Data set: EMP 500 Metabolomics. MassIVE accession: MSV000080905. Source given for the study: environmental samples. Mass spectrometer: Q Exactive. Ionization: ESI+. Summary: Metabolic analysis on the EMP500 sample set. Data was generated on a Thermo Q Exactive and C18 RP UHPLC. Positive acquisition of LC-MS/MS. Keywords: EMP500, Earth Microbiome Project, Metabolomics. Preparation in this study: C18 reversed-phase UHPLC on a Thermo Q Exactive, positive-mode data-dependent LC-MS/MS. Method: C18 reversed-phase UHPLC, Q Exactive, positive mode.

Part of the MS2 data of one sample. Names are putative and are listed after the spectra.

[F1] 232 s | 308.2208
67.0546:42[C5H7+] 81.0700:47[C6H9+] 83.0493:39[C5H7O+] 93.0699:48[C7H9+] 105.0699:42[C8H9+] 107.0855:58[C8H11+] 119.0856:37[C9H11+] 131.0856:47[C10H11+] 133.1012:49[C10H13+] 145.1012:43[C11H13+] 147.1169:37[C11H15+] 149.0962:100[C10H13O+] 163.1118:36[C11H15O+] 175.1118:71[C12H15O+] 211.1482:47[C16H19+] 255.1742:53[C18H23O+] 273.1846:64[C18H25O2+] 291.1951:69[C18H27O3+]
[F2] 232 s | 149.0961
55.0183:12[C3H3O+] 67.0545:9[C5H7+] 79.0544:35[C6H7+] 81.0700:14[C6H9+] 91.0542:17[C7H7+] 93.0699:46[C7H9+] 95.0492:5[C6H7O+] 105.0699:41[C8H9+] 107.0491:9[C7H7O+] 107.0855:87[C8H11+] 108.0889:3 121.0648:5[C8H9O+] 121.1012:15[C9H13+] 131.0855:32[C10H11+] 149.0962:100[C10H13O+ precursor]
[F3] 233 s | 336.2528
67.0546:70[C5H7+] 69.0702:69[C5H9+] 79.0544:81[C6H7+] 81.0700:100[C6H9+] 91.0541:64[C7H7+] 93.0699:92[C7H9+] 95.0492:58[C6H7O+] 95.0856:97[C7H11+] 99.0805:63[C6H11O+] 105.0699:64[C8H9+] 107.0492:76[C7H7O+] 107.0855:59[C8H11+] 109.0648:57[C7H9O+] 109.1012:55[C8H13+] 119.0856:66[C9H11+] 121.1012:57[C9H13+] 135.0805:59[C9H11O+] 147.0807:57[C10H11O+]
[F4] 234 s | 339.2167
67.0546:65[C5H7+] 69.0702:79[C5H9+] 71.0858:85[C5H11+] 79.0544:69[C6H7+] 81.0700:100[C6H9+] 91.0542:59[C7H7+] 93.0699:73[C7H9+] 95.0855:86[C7H11+] 99.0804:93[C6H11O+] 107.0856:50[C8H11+] 119.0856:50[C9H11+] 121.1012:50[C9H13+] 131.0856:64[C10H11+] 133.1012:51[C10H13+] 145.1011:50[C11H13+] 233.1537:54[C15H21O2+] 271.1689:56[C18H23O2+] 289.1795:89[C18H25O3+]
[F5] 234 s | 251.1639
55.0183:57[C3H3O+] 55.0547:28[C4H7+] 67.0545:20[C5H7+] 69.0702:26[C5H9+] 79.0544:15[C6H7+] 81.0700:20[C6H9+] 97.1012:18[C7H13+] 107.0855:10[C8H11+] 109.0648:18[C7H9O+] 125.0961:100[C8H13O+] 135.0804:11[C9H11O+] 163.0754:23[C10H11O2+] 165.0910:13[C10H13O2+] 177.0910:30[C11H13O2+] 191.1430:11[C13H19O+] 205.1588:11[C14H21O+] 233.1536:51[C15H21O2+] 251.1640:10[C15H23O3+ precursor]
[F6] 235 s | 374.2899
67.0546:51[C5H7+] 71.0494:80[C4H7O+] 79.0544:40[C6H7+] 81.0700:86[C6H9+] 93.0699:63[C7H9+] 95.0855:54[C7H11+] 107.0855:74[C8H11+] 109.1012:57[C8H13+] 121.1012:49[C9H13+] 125.0961:47[C8H13O+] 133.1012:48[C10H13+] 155.1067:45[C9H15O2+] 159.1169:54[C12H15+] 173.1175:100[C9H17O3+] 177.1275:41[C12H17O+] 187.1329:66[C10H19O3+] 195.1379:51[C12H19O2+] 275.2002:78[C18H27O2+]
[F7] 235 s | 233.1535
55.0183:19[C3H3O+] 55.0547:12[C4H7+] 67.0545:11[C5H7+] 69.0702:18[C5H9+] 79.0544:5[C6H7+] 81.0700:9[C6H9+] 97.1012:8[C7H13+] 107.0855:5[C8H11+] 109.0648:9[C7H9O+] 125.0961:28[C8H13O+] 135.0804:5[C9H11O+] 163.0754:15[C10H11O2+] 165.0911:9[C10H13O2+] 177.0910:21[C11H13O2+] 191.1430:11[C13H19O+] 205.1587:7[C14H21O+] 215.1432:8[C15H19O+] 233.1536:100[C15H21O2+ precursor]
[F8] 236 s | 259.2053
81.0699:24[C6H9+] 105.0699:37[C8H9+] 117.0699:20[C9H9+] 119.0854:20[C9H11+] 131.0856:25[C10H11+] 133.1013:24[C10H13+] 143.0855:20[C11H11+] 145.1012:32[C11H13+] 147.1172:29[C11H15+] 157.1013:24[C12H13+] 159.1172:28[C12H15+] 161.1327:41[C12H17+] 171.1173:24[C13H15+] 173.1329:23[C13H17+] 185.1324:24[C14H17+] 199.1483:20[C15H19+] 241.1953:75[C18H25+] 259.2055:100[C18H27O+ precursor]
[F9] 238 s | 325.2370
67.0546:28[C5H7+] 71.0858:41[C5H11+] 81.0700:33[C6H9+] 93.0699:30[C7H9+] 95.0855:31[C7H11+] 97.1012:25[C7H13+] 99.0804:38[C6H11O+] 107.0855:55[C8H11+] 121.1012:24[C9H13+] 125.0961:36[C8H13O+] 133.1012:37[C10H13+] 149.0962:53[C10H13O+] 159.1169:24[C12H15+] 161.0961:24[C11H13O+] 177.1275:25[C12H17O+] 257.1898:26[C18H25O+] 275.2002:100[C18H27O2+] 307.2261:49[C19H31O3+]
[F10] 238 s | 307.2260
67.0545:23[C5H7+] 79.0544:21[C6H7+] 81.0700:27[C6H9+] 93.0699:28[C7H9+] 95.0855:37[C7H11+] 97.1012:25[C7H13+] 105.0699:20[C8H9+] 107.0855:53[C8H11+] 119.0855:21[C9H11+] 125.0961:43[C8H13O+] 133.1012:22[C10H13+] 135.1168:20[C10H15+] 145.1012:23[C11H13+] 147.1168:22[C11H15+] 149.0961:47[C10H13O+] 203.1276:27 275.2001:100[C18H27O2+] 307.2255:60[C19H31O3+ precursor]
[F11] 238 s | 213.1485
67.0546:73[C5H7+] 69.0702:23[C5H9+] 79.0544:33[C6H7+] 81.0700:100[C6H9+] 83.0856:23[C6H11+] 91.0542:17[C7H7+] 93.0699:81[C7H9+] 95.0856:29[C7H11+] 97.0648:18[C6H9O+] 107.0855:42[C8H11+] 111.0805:19[C7H11O+] 121.1012:28[C9H13+] 131.0856:13[C10H11+] 133.1012:18[C10H13+] 135.1168:29[C10H15+] 149.1326:64[C11H17+] 159.1170:31[C12H15+] 195.1380:14[C12H19O2+]
[F12] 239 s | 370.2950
67.0545:61[C5H7+] 69.0702:43[C5H9+] 71.0858:36[C5H11+] 79.0544:38[C6H7+] 81.0700:74[C6H9+] 83.0493:34[C5H7O+] 83.0857:40[C6H11+] 93.0699:57[C7H9+] 95.0855:100[C7H11+] 97.0647:37[C6H9O+] 105.0700:34[C8H9+] 107.0855:39[C8H11+] 109.1012:45[C8H13+] 119.0856:40[C9H11+] 121.1012:38[C9H13+] 125.0961:44[C8H13O+] 133.1014:40[C10H13+] 307.2262:39[C19H31O3+]
[F13] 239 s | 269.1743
67.0546:21[C5H7+] 79.0544:15[C6H7+] 81.0700:40[C6H9+] 83.0857:14[C6H11+] 93.0699:23[C7H9+] 95.0856:38[C7H11+] 107.0855:24[C8H11+] 109.1012:32[C8H13+] 121.1011:17[C9H13+] 135.0806:20[C9H11O+] 149.1326:25[C11H17+] 151.1483:15[C11H19+] 163.1481:15[C12H19+] 191.1432:23[C13H19O+] 195.1380:100[C12H19O2+] 237.1488:21[C14H21O3+] 255.1589:33[C14H23O4+] 269.1743:17[C15H25O4+ precursor]
[F14] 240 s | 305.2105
55.0547:71[C4H7+] 57.0339:44[C3H5O+] 67.0546:39[C5H7+] 81.0700:61[C6H9+] 83.0856:91[C6H11+] 91.0542:58[C7H7+] 93.0699:54[C7H9+] 95.0855:40[C7H11+] 105.0699:54[C8H9+] 107.0855:52[C8H11+] 119.0855:70[C9H11+] 131.0856:55[C10H11+] 145.1012:63[C11H13+] 147.0804:52[C10H11O+] 147.1168:40[C11H15+] 163.1118:41[C11H15O+] 273.1845:100[C18H25O2+] 305.2114:66[C19H29O3+ precursor]
[F15] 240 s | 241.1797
67.0546:16[C5H7+] 71.0494:100[C4H7O+] 79.0544:7[C6H7+] 81.0700:33[C6H9+] 85.0649:6[C5H9O+] 91.0542:5[C7H7+] 93.0699:23[C7H9+] 95.0855:17[C7H11+] 97.0648:4[C6H9O+] 107.0855:7[C8H11+] 117.0699:6[C9H9+] 131.0856:7[C10H11+] 133.1012:8 135.1168:20[C10H15+] 149.1326:11[C11H17+] 159.1169:21[C12H15+] 177.1275:10[C12H17O+]
[F16] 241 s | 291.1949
67.0546:13[C5H7+] 79.0544:13[C6H7+] 81.0701:18[C6H9+] 91.0542:10[C7H7+] 93.0699:21[C7H9+] 95.0856:13[C7H11+] 105.0699:10[C8H9+] 107.0856:15[C8H11+] 109.1012:10[C8H13+] 119.0856:13[C9H11+] 121.1012:12[C9H13+] 131.0856:11[C10H11+] 133.1013:12[C10H13+] 135.0805:10[C9H11O+] 135.1169:13[C10H15+] 245.1898:10[C17H25O+] 273.1847:20[C18H25O2+] 291.1956:100[C18H27O3+ precursor]
[F17] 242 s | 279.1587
67.0546:13[C5H7+] 79.0544:8[C6H7+] 81.0337:13[C5H5O+] 81.0701:14[C6H9+] 93.0700:12[C7H9+] 95.0856:12[C7H11+] 97.1013:6[C7H13+] 105.0698:6[C8H9+] 107.0856:13[C8H11+] 109.1012:8[C8H13+] 121.0285:100[C7H5O2+] 121.1012:6[C9H13+] 125.0961:9[C8H13O+] 133.0649:8[C9H9O+] 135.0805:10[C9H11O+] 201.1275:8[C14H17O+] 229.1224:6[C15H17O2+] 247.1328:42[C15H19O3+]
[F18] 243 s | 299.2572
55.0547:34[C4H7+] 57.0704:82[C4H9+] 67.0546:50[C5H7+] 69.0702:84[C5H9+] 71.0858:67[C5H11+] 81.0701:97[C6H9+] 83.0857:87[C6H11+] 85.1013:36[C6H13+] 95.0856:100[C7H11+] 97.1012:92[C7H13+] 107.0857:32[C8H11+] 109.1012:57[C8H13+] 111.1168:32[C8H15+] 121.1011:33[C9H13+] 123.1169:35[C9H15+] 133.1012:34[C10H13+] 245.2263:37[C18H29+] 251.1641:90
[F19] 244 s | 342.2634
67.0546:35[C5H7+] 79.0544:34[C6H7+] 81.0701:60[C6H9+] 83.0856:28[C6H11+] 93.0699:42[C7H9+] 95.0855:61[C7H11+] 97.1012:26[C7H13+] 107.0855:100[C8H11+] 109.1013:36[C8H13+] 119.0856:27[C9H11+] 121.1012:46[C9H13+] 125.0961:51[C8H13O+] 133.1012:34[C10H13+] 141.0910:32[C8H13O2+] 147.1169:28[C11H15+] 275.2003:57[C18H27O2+] 291.1949:26 307.2265:41[C19H31O3+]
[F20] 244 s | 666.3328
69.0338:100[C4H5O+] 81.0700:4[C6H9+] 83.0493:16[C5H7O+] 87.0442:9[C4H7O2+] 95.0857:4[C7H11+] 101.0598:6[C5H9O2+] 155.0704:36[C8H11O3+] 169.0861:6[C9H13O3+] 173.0810:6[C8H13O4+] 259.1176:5[C12H19O6+] 355.1860:8

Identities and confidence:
F1 (308.2208): Composition C18H30NO3+; not identified further.
F2 (149.0961): Composition C10H13O+; not identified further. Estimated probability 1.00. May be an in-source fragment of F1.
F3 (336.2528): Composition C20H34NO3+; not identified further. Estimated probability 1.00.
F4 (339.2167): Tentative composition C19H31O5+. Estimated probability 0.78.
F5 (251.1639): Composition C15H23O3+; not identified further. Estimated probability 0.99.
F6 (374.2899): C20H40NO5+; most likely C20H36O5 as [M+NH4]+. No structure assigned.
F7 (233.1535): Composition C15H21O2+; not identified further. Estimated probability 1.00. Possibly an in-source product of F4.
F8 (259.2053): Composition C18H27O+; not identified further. Class: Fatty Acyls.
F9 (325.2370): Composition C19H33O4+; not identified further. Estimated probability 1.00.
F10 (307.2260): Composition C19H31O3+; not identified further.
F11 (213.1485): Composition C12H21O3+; not identified further. Estimated probability 1.00.
Ranked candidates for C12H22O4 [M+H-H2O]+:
  Dodecanedioic acid, O=C(O)CCCCCCCCCCC(=O)O 0.13
  not listed 0.87
F12 (370.2950): C21H40NO4+; most likely C21H36O4 as [M+NH4]+. No structure assigned.
F13 (269.1743): Composition C15H25O4+; not identified further.
F14 (305.2105): Composition C19H29O3+; not identified further.
F15 (241.1797): Composition C14H25O3+; not identified further.
F16 (291.1949): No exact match. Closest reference: FA 18:4;O ([M+H-H2O]+ 275.2006), shifted by +15.9949 (+O). That gives C18H27O3+. Most simply an extra oxygen (hydroxylated or oxidized form), position undetermined. The link is tentative. Possibly an in-source product of F19.
F17 (279.1587): C16H23O4+; most likely C16H22O4 as [M+H]+. No structure assigned. Estimated probability 0.96.
Ranked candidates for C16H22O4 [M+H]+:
  10-(4-hydroxyphenyl)-10-oxodecanoic acid, O=C(O)CCCCCCCCC(=O)c1ccc(O)cc1 0.06
  methyl 9-(4-hydroxyphenyl)-9-oxononanoate, COC(=O)CCCCCCCC(=O)c1ccc(O)cc1 0.06
  not listed 0.88
F18 (299.2572): Composition C18H35O3+; not identified further. Class: Fatty Acyls.
F19 (342.2634): C19H36NO4+; most likely C19H32O4 as [M+NH4]+. No structure assigned.
F20 (666.3328): C30H52NO15+; most likely C30H48O15 as [M+NH4]+. No structure assigned. Class: Carboxylic acids and derivatives. Estimated probability 0.95.
